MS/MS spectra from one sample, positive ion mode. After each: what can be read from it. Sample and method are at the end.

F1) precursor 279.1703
strong (>30%): 86.0966 [C5H12N+] 204.0440
medium (5-30%): 108.0446 [C6H6NO+] 120.0809 [C8H10N+] 124.0870 156.0116 166.0864 [C9H12NO2+]
weak (<5%): 80.9480 149.0236 213.1129 233.1648 279.1714 [C15H23N2O3+ precursor]
Assignment: Ion C15H23N2O3+, likely [M+H]+ of C15H22N2O3; structure open. Likely class: Carboxylic acids and derivatives. Observed at 2.3 min.
Possible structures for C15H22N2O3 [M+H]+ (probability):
  H-Ile-Phe, CCC(C)C(N)C(=O)NC(Cc1ccccc1)C(=O)O (16%)
  H-Leu-Phe-OH, CC(C)CC(N)C(=O)NC(Cc1ccccc1)C(=O)O (12%)
  other (72%)

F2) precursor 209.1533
strong (>30%): 81.0701 [C6H9+] 93.0700 [C7H9+] 95.0856 [C7H11+] 107.0855 [C8H11+] 131.0854 [C10H11+ (loss of C3H10O2)] 173.1326 [C13H17+ (loss of 2 H2O)] 209.1537 [C13H21O2+ precursor]
medium (5-30%): 79.0545 [C6H7+] 83.0856 [C6H11+] 97.0648 [C6H9O+] 109.1012 [C8H13+] 121.1012 [C9H13+ (loss of C4H8O2)] 147.1167 [C11H15+ (loss of C2H6O2)] 149.0962 [C10H13O+ (loss of C3H8O)] 149.1326 [C11H17+ (loss of C2H4O2)] 163.1484 [C12H19+ (loss of CH2O2)] 174.1362 191.1433 [C13H19O+ (loss of H2O)]
Assignment: The ion is C13H21O2+. Observed at 5.7 min.

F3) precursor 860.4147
strong (>30%): 171.0764 [C7H11N2O3+] 203.1026 [C8H15N2O4+] 373.1720
medium (5-30%): 86.0601 [C4H8NO+] 86.0965 [C5H12N+] 120.0808 [C8H10N+] 127.0866 [C6H11N2O+] 143.0815 [C6H11N2O2+] 155.0816 [C7H11N2O2+] 177.1022 [C10H13N2O+] 188.1030 [C7H14N3O3+] 242.1137 [C10H16N3O4+] 256.1656 [C12H22N3O3+] 260.1240 [C10H18N3O5+] 284.1597 [C13H22N3O4+] 460.2561 488.2505 656.3254
Assignment: Ion C39H58N9O13+, likely [M+H]+ of C39H57N9O13; structure open. Observed at 2.4 min.

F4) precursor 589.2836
strong (>30%): 86.0965 [C5H12N+]
medium (5-30%): 127.0504 [C5H7N2O2+] 132.1017 [C6H14NO2+] 143.1178 [C7H15N2O+] 145.0606 [C5H9N2O3+] 173.0557 [C6H9N2O4+] 189.1227 [C8H17N2O3+] 240.1331 [C9H16N6O2+•] 258.1445 [C11H20N3O4+] 286.1398 [C12H20N3O5+] 304.1496 [C12H22N3O6+] 401.1663 [C16H25N4O8+] 589.2833 [C24H41N6O11+ precursor]
weak (<5%): 229.1179 241.1199 268.1293 355.1612 383.1575
Assignment: Ion C24H41N6O11+, likely [M+H]+ of C24H40N6O11; structure open. Observed at 2.5 min.

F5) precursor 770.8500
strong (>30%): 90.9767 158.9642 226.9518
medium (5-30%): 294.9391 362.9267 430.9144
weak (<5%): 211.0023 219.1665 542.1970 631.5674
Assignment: Unknown. Observed at 7.4 min.

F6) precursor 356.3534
strong (>30%): 97.1013 [C7H13+] 321.3150 [C22H41O+ (loss of H2O + NH3)] 338.3416 [C22H44NO+ (loss of H2O)]
medium (5-30%): 81.0702 [C6H9+] 83.0858 [C6H11+] 95.0856 [C7H11+] 100.0757 [C5H10NO+] 107.0857 [C8H11+] 109.1011 [C8H13+] 111.0803 [C7H11O+] 111.1170 [C8H15+] 114.0914 [C6H12NO+] 121.1014 [C9H13+] 123.1168 [C9H15+] 135.1169 [C10H15+] 149.1324 [C11H17+] 303.3045 [C22H39+ (loss of 2 H2O + NH3)] 310.3095 [C20H40NO+ (loss of C2H6O)]
Assignment: The ion is C22H46NO2+. Likely class: Fatty Acyls. Observed at 5.6 min.

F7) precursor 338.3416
strong (>30%): 81.0702 [C6H9+] 83.0857 [C6H11+] 95.0856 [C7H11+] 97.1013 [C7H13+] 321.3151 [C22H41O+ (loss of NH3)] 338.3418 [C22H44NO+ precursor]
medium (5-30%): 100.0761 [C5H10NO+] 107.0860 [C8H11+] 109.1012 [C8H13+] 111.0808 [C7H11O+] 111.1168 [C8H15+] 114.0913 [C6H12NO+] 121.1013 [C9H13+] 123.1173 [C9H15+] 135.1168 [C10H15+] 149.1325 [C11H17+] 163.1490 [C12H19+] 303.3051 [C22H39+ (loss of H2O + NH3)]
Assignment: The ion is C22H44NO+. Observed at 5.8 min.

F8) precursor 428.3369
strong (>30%): 81.0701 [C6H9+] 83.0858 [C6H11+] 95.0857 [C7H11+] 97.1013 [C7H13+] 319.2994 [C22H39O+] 336.3266 [C22H42NO+ (loss of C2H4O4)]
medium (5-30%): 80.9483 109.1015 [C8H13+] 111.1170 [C8H15+] 121.1013 [C9H13+] 123.1169 [C9H15+] 135.1172 [C10H15+] 137.1327 [C10H17+] 149.1324 [C11H17+] 189.1644 [C14H21+] 301.2882 [C22H37+] 309.2794 [C20H37O2+] 354.3373 [C22H44NO2+ (loss of C2H2O3)]
Assignment: The ion is C24H46NO5+. Observed at 5.5 min.

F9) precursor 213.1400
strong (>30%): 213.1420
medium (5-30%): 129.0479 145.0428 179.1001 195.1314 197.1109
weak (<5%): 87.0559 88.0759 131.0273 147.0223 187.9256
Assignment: No confident match or formula. Observed at 6.6 min.

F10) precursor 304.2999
strong (>30%): 91.0543 [C7H7+] 304.2997 [C21H38N+ precursor]
medium (5-30%): 212.2376 [C14H30N+ (loss of C7H8)]
weak (<5%): 80.0497 [C5H6N+] 90.9767 119.9824
Assignment: [M]+ of C21H38N: Benzododecinium, CCCCCCCCCCCC[N+](C)(C)Cc1ccccc1, or an isomer much like it. Observed at 5.2 min.
Possible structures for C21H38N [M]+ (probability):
  Benzododecinium, CCCCCCCCCCCC[N+](C)(C)Cc1ccccc1 (97%)
  other (3%)

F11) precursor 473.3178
strong (>30%): 305.1302 [C17H22O3P+] 361.1927 [C21H30O3P+] 417.2561 [C25H38O3P+ (loss of C4H8)]
medium (5-30%): 249.0679 [C13H14O3P+]
weak (<5%): 95.0777 228.7644 473.3142 [C29H46O3P+ precursor]
Assignment: Ion C29H46O3P+, likely [M+H]+ of C29H45O3P; structure open. Observed at 6.0 min.
Possible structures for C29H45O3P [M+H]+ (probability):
  CC(C)(C)c1ccc(OP(C)(=O)Oc2ccc(C(C)(C)C)cc2C(C)(C)C)c(C(C)(C)C)c1 (25%)
  bis(2,4-ditert-butylphenyl) methyl phosphite, COP(Oc1ccc(C(C)(C)C)cc1C(C)(C)C)Oc1ccc(C(C)(C)C)cc1C(C)(C)C (14%)
  Cc1cc(C(C)(C)C)c(OP(O)Oc2ccc(C(C)(C)C)cc2C(C)(C)C)c(C(C)(C)C)c1 (11%)
  other (50%)

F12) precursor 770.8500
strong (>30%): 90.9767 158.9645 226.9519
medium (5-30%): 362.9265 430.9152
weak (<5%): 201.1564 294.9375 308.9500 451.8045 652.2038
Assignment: Unassigned. Observed at 7.7 min.

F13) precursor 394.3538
strong (>30%): 89.0599 133.0860 195.1230 [C8H19O5+]
medium (5-30%): 80.9481 85.1013 [C6H13+] 177.1124 377.3262 [C21H45O5+ (loss of NH3)]
weak (<5%): 82.9448 111.9001 172.1122 199.1588 203.9122
Assignment: Ion C21H48NO5+, likely [M+NH4]+ of C21H44O5; structure open. Likely class: Organooxygen compounds. Observed at 5.6 min.
Possible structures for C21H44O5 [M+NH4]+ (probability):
  2-[2-[2-(2-tridecoxyethoxy)ethoxy]ethoxy]ethanol, CCCCCCCCCCCCCOCCOCCOCCOCCO (39%)
  2-[2-[2-[2-(11-methyldodecoxy)ethoxy]ethoxy]ethoxy]ethanol, CC(C)CCCCCCCCCCOCCOCCOCCOCCO (11%)
  CCCCCCCCCC(C)CCOCCOCCOCCOCCO (in silico) (3%)
  other (47%)

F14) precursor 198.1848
strong (>30%): 81.0701 [C6H9+] 83.0858 [C6H11+] 97.1011 [C7H13+] 107.0857 [C8H11+ (loss of C4H13NO)] 163.1481 [C12H19+ (loss of H2O + NH3)] 181.1583 [C12H21O+ (loss of NH3)] 198.1856 [C12H24NO+ precursor]
medium (5-30%): 86.0599 [C4H8NO+] 93.0700 [C7H9+] 97.0652 [C6H9O+] 100.0758 [C5H10NO+ (loss of C7H14)] 111.0806 [C7H11O+ (loss of C5H13N)] 114.0912 [C6H12NO+ (loss of C6H12)] 121.1011 [C9H13+ (loss of C3H11NO)] 125.0957 [C8H13O+ (loss of C4H11N)] 128.1068 [C7H14NO+ (loss of C5H10)] 135.1174 [C10H15+ (loss of C2H9NO)] 156.1751
Assignment: Level 3: related to the [M+H-H2O]+ ion of 3-hydroxylauric acid, CCCCCCCCCC(O)CC(=O)O, with +HN -O (-0.9840 Da). That gives C12H24NO+. Probably O replaced by NH (such as acid to amide); the site is not known. The scaffold is a hypothesis. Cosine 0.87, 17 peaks. Observed at 5.7 min.

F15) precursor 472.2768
strong (>30%): 86.0601 [C4H8NO+] 171.0764 [C7H11N2O3+] 302.1707 [C13H24N3O5+]
medium (5-30%): 86.0965 [C5H12N+] 143.0815 [C6H11N2O2+] 143.1179 [C7H15N2O+] 189.1233 [C8H17N2O3+]
weak (<5%): 132.1019 171.1120 189.0870 284.1604
Assignment: Ion C21H38N5O7+, likely [M+H]+ of C21H37N5O7; structure open. Likely class: Carboxylic acids and derivatives. Observed at 2.4 min.

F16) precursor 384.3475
strong (>30%): 321.3151 [C22H41O+ (loss of CH5NO2)] 338.3416 [C22H44NO+ (loss of CH2O2)]
medium (5-30%): 81.0701 [C6H9+] 83.0857 [C6H11+] 95.0856 [C7H11+] 97.1012 [C7H13+] 100.0758 [C5H10NO+] 109.1012 [C8H13+] 111.0806 [C7H11O+] 111.1169 [C8H15+] 114.0915 [C6H12NO+] 121.1013 [C9H13+] 123.1168 [C9H15+] 128.1068 [C7H14NO+] 135.1168 [C10H15+] 149.1325 [C11H17+] 163.1482 [C12H19+] 303.3042 [C22H39+ (loss of CH7NO3)]
Assignment: Ion C23H46NO3+, likely [M+H]+ of C23H45NO3; structure open. Observed at 5.8 min.
Possible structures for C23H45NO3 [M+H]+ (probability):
  23-amino-23-oxotricosanoic acid, NC(=O)CCCCCCCCCCCCCCCCCCCCCC(=O)O (14%)
  other (86%)

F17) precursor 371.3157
strong (>30%): 101.0597 [C5H9O2+] 111.0441 [C6H7O2+] 129.0545 [C6H9O3+] 147.0652 [C6H11O4+]
medium (5-30%): 83.0491 [C5H7O+]
weak (<5%): 153.1999 156.8482 253.7652
Assignment: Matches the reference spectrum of Di(2-ethylhexyl) adipate. Formula C22H42O4, ion [M+H]+, structure CCCCC(CC)COC(=O)CCCCC(=O)OCC(CC)CCCC. Regioisomers cannot be ruled out by MS2. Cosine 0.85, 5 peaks. Observed at 6.0 min.

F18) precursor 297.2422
strong (>30%): 81.0701 [C6H9+] 95.0857 [C7H11+] 109.1012 [C8H13+] 232.9281 261.2209 [C18H29O+ (loss of 2 H2O)] 279.2318 [C18H31O2+ (loss of H2O)]
medium (5-30%): 83.0861 [C6H11+] 93.0703 [C7H9+] 107.0860 [C8H11+] 121.1011 [C9H13+] 123.1174 [C9H15+] 135.1176 [C10H15+] 147.1171 [C11H15+] 149.1330 [C11H17+] 161.1326 [C12H17+] 204.9341 250.9395 297.2432 [C18H33O3+ precursor]
Assignment: The ion is C18H33O3+. Observed at 4.8 min.

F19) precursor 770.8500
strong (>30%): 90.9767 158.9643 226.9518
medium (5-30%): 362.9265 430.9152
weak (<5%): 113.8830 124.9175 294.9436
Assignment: No confident match or formula. Observed at 7.6 min.

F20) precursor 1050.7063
strong (>30%): 86.0966 [C5H12N+] 199.1804 [C11H23N2O+]
medium (5-30%): 84.0445 [C4H6NO+] 102.0554 [C4H8NO2+] 130.0503 [C5H8NO3+] 201.1242 [C9H17N2O3+] 227.1766 [C12H23N2O2+] 229.1198 [C11H13N6+] 245.1855 [C12H25N2O3+] 342.2019 [C16H28N3O5+] 352.2487 370.2597 699.4699
weak (<5%): 154.1602 183.1123 [C9H15N2O2+] 297.1812 455.2880 465.3362
Assignment: Ion C54H96N7O13+, likely [M+H]+ of C54H95N7O13; structure open. Likely class: Peptidomimetics. Observed at 5.8 min.
Possible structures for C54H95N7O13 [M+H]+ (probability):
  CC(C)CCCCCCCCCC1CC(=O)NC(CCC(=O)O)C(=O)NC(CC(C)C)C(=O)NC(CC(C)C)C(=O)NC(CC(C)C)C(=O)NC(CC(=O)O)C(=O)NC(CC(C)C)C(=O)NC(CC(C)C)C(=O)O1 (in silico) (19%)
  [Ile4,7]Surfactin, CCCCCCCCCCCCC1CC(=O)NC(CCC(=O)O)C(=O)NC(CC(C)C)C(=O)NC(CC(C)C)C(=O)NC(C(C)CC)C(=O)NC(CC(=O)O)C(=O)NC(CC(C)C)C(=O)NC(C(C)CC)C(=O)O1 (3%)
  other (78%)

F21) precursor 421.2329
strong (>30%): 146.9818 [C2H5NaO4P+] 421.2327 [C18H39NaO7P+ precursor]
medium (5-30%): 80.9480 90.9767 221.0550 [C6H15NaO5P+] 321.1435 [C12H27NaO6P+]
weak (<5%): 75.9284 158.9638 166.8317 188.9298 203.0441 [C6H13NaO4P+] 215.2729
Assignment: Ion C18H39NaO7P+, likely [M+Na]+ of C18H39O7P; structure open. Observed at 5.3 min.
Possible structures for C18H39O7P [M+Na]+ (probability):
  Tri(butoxyethyl)phosphate, CCCCOCCOP(=O)(OCCOCCCC)OCCOCCCC (17%)
  other (83%)

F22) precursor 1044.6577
strong (>30%): 1044.6577 [C52H91N7NaO13+ precursor]
medium (5-30%): 267.1686 [C12H24N2NaO3+] 320.2306 365.2523 391.2684 463.2538 481.2638 594.3459 657.4583 707.4381 728.4919
weak (<5%): 360.2162 366.2376 375.2746 558.3870 800.4830 [C42H66N5O10+] 818.4917 931.5790
Assignment: C52H91N7O13, seen as [M+Na]+. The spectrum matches Surfactin B, CC(C)CCCCCCCCC1CC(=O)NC(CCC(=O)O)C(=O)NC(CC(C)C)C(=O)NC(CC(C)C)C(=O)NC(C(C)C)C(=O)NC(CC(=O)O)C(=O)NC(CC(C)C)C(=O)NC(CC(C)C)C(=O)O1 (MSI level 2). The spectrum does not place double bonds or branches. Observed at 5.7 min.

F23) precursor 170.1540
strong (>30%): 128.1434 [C8H18N+ (loss of C2H2O)] 170.1541 [C10H20NO+ precursor]
medium (5-30%): 111.1169 [C8H15+ (loss of C2H5NO)]
Assignment: Ion C10H20NO+, likely [M+H]+ of C10H19NO; structure open. Observed at 7.7 min.

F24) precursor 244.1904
strong (>30%): 81.0700 [C6H9+] 83.0856 [C6H11+] 93.0701 [C7H9+] 95.0855 [C7H11+] 97.1012 [C7H13+] 107.0855 [C8H11+] 111.0805 [C7H11O+] 121.1011 [C9H13+] 133.1013 [C10H13+] 163.1482 [C12H19+ (loss of CH7NO3)] 173.1329 [C13H17+ (loss of H9NO3)] 181.1592 [C12H21O+ (loss of CH5NO2)] 209.1538 [C13H21O2+ (loss of H2O + NH3)] 226.1803 [C13H24NO2+ (loss of H2O)]
medium (5-30%): 79.0544 [C6H7+] 97.0651 [C6H9O+] 131.0852 [C10H11+] 180.1751 [C12H22N+ (loss of CH2O2 + H2O)]
Assignment: The ion is C13H26NO3+. Observed at 5.7 min.
Possible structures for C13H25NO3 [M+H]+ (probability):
  13-amino-13-oxotridecanoic acid, NC(=O)CCCCCCCCCCCC(=O)O (in silico) (13%)
  other (87%)

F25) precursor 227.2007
strong (>30%): 83.0858 [C6H11+] 90.9767 95.0856 [C7H11+] 107.0856 [C8H11+] 109.1013 [C8H13+] 121.1012 [C9H13+] 123.1168 [C9H15+] 135.1169 149.1326 [C11H17+ (loss of C3H10O2)] 151.1483 [C11H19+ (loss of C3H8O2)] 186.1854 191.1794 [C14H23+ (loss of 2 H2O)]
medium (5-30%): 81.0701 [C6H9+] 85.0650 [C5H9O+] 99.0806 [C6H11O+] 127.1121 [C8H15O+] 162.0077 227.2012 [C14H27O2+ precursor]
Assignment: Ion C14H27O2+, likely [M+H]+ of C14H26O2; structure open. Observed at 4.8 min.

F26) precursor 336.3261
strong (>30%): 81.0700 [C6H9+] 83.0857 [C6H11+] 95.0856 [C7H11+] 97.1012 [C7H13+] 109.1011 [C8H13+] 123.1167 [C9H15+] 301.2885 [C22H37+ (loss of H2O + NH3)] 319.2995 [C22H39O+ (loss of NH3)] 336.3251 [C22H42NO+ precursor]
medium (5-30%): 79.0545 [C6H7+] 93.0699 [C7H9+] 107.0855 [C8H11+] 119.0857 [C9H11+] 121.1012 [C9H13+] 133.1011 [C10H13+] 135.1168 [C10H15+] 147.1168 [C11H15+] 149.1322 [C11H17+]
Assignment: The ion is C22H42NO+. Observed at 5.7 min.

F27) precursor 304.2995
strong (>30%): 304.2998 [C21H38N+ precursor]
medium (5-30%): 80.0497 [C5H6N+] 91.0544 [C7H7+] 212.2371 [C14H30N+ (loss of C7H8)]
weak (<5%): 103.1221 284.9768
Assignment: The ion is C21H38N+. Observed at 7.3 min.

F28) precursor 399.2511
strong (>30%): 101.0962 [C6H13O+] 199.0731 [C6H16O5P+] 299.1615 [C12H28O6P+]
medium (5-30%): 83.0857 [C6H11+] 98.9842 [H4O4P+] 124.9998 [C2H6O4P+] 143.0105 [C2H8O5P+] 399.2519 [C18H40O7P+ precursor]
weak (<5%): 225.0892 [C8H18O5P+] 243.0999 [C8H20O6P+] 381.3129
Assignment: Neutral formula C18H39O7P ([M+H]+); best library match Tri(butoxyethyl)phosphate, SMILES CCCCOCCOP(=O)(OCCOCCCC)OCCOCCCC. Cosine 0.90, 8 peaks. Observed at 5.2 min.

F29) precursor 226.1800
strong (>30%): 81.0701 [C6H9+] 93.0699 [C7H9+] 95.0856 [C7H11+] 107.0856 [C8H11+] 131.0856 [C10H11+ (loss of C3H13NO2)] 163.1482 [C12H19+ (loss of CH5NO2)] 173.1326 [C13H17+ (loss of 2 H2O + NH3)] 226.1803 [C13H24NO2+ precursor]
medium (5-30%): 79.0544 [C6H7+] 83.0857 [C6H11+] 91.0542 [C7H7+] 109.1013 [C8H13+] 121.1013 [C9H13+] 147.1168 [C11H15+ (loss of C2H9NO2)] 149.1325 [C11H17+ (loss of C2H7NO2)] 180.1748 [C12H22N+ (loss of CH2O2)] 191.1431 [C13H19O+ (loss of H2O + NH3)] 209.1538 [C13H21O2+ (loss of NH3)]
Assignment: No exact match. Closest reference: Brassylic acid, O=C(O)CCCCCCCCCCCC(=O)O ([M+H-H2O]+ 227.1642), shifted by -0.9840 (+HN -O). Ion formula C13H24NO2+. Most simply O replaced by NH (such as acid to amide), position undetermined. The link is tentative. Co-elutes with F24, which gives this ion as a fragment: possibly formed in the source. Observed at 5.7 min.

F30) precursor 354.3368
strong (>30%): 81.0703 [C6H9+] 83.0857 [C6H11+] 95.0856 [C7H11+] 97.1012 [C7H13+] 103.0755 [C5H11O2+] 109.1013 [C8H13+] 111.1170 [C8H15+] 319.3008 [C22H39O+ (loss of H2O + NH3)] 354.3389 [C22H44NO2+ precursor]
medium (5-30%): 85.1015 [C6H13+] 107.0857 [C8H11+] 135.1172 [C10H15+] 147.1166 [C11H15+] 149.1326 [C11H17+] 175.1478 [C13H19+] 301.2884 [C22H37+ (loss of 2 H2O + NH3)] 309.3155 [C21H41O+ (loss of CH3NO)] 337.3110 [C22H41O2+ (loss of NH3)]
Assignment: The ion is C22H44NO2+. Observed at 5.7 min.

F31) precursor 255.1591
strong (>30%): 195.1380 [C12H19O2+ (loss of C2H4O2)]
medium (5-30%): 95.0857 [C7H11+] 109.1012 [C8H13+] 137.0963 [C9H13O+] 139.0754 [C8H11O2+] 149.1327 [C11H17+] 151.1482 [C11H19+] 167.1432 [C11H19O+ (loss of C3H4O3)] 255.1595 [C14H23O4+ precursor]
weak (<5%): 107.0861 111.0806 125.0961 135.0802 [C9H11O+] 135.1168 151.1122 175.1481 191.1428 193.1584 [C13H21O+ (loss of CH2O3)]
Assignment: Ion C14H23O4+, likely [M+H]+ of C14H22O4; structure open. Observed at 4.2 min.

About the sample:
Source: Bacillus amyloliquefaciens
Mass spectrometer: Q Exactive
Run details: strain: FZB42; medium: King's B agar; treatment: monoculture; genotype: wild type; time: 24 h
Study: PCL1606-amyloliquefaciens defin
